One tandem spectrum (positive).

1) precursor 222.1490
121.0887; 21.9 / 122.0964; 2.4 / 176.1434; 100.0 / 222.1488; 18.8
Ion formula C13H20NO2+; adduct and structure open. Estimated probability 1.00. It comes off at 268 s.

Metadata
Source: Zea mays, Bacillus subtilis
Acquired on: Q-Exactive
Preparation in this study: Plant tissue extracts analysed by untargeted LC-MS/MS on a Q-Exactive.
Time: time point T2
Material: root
Dataset: Corn Time Laps II
Keywords: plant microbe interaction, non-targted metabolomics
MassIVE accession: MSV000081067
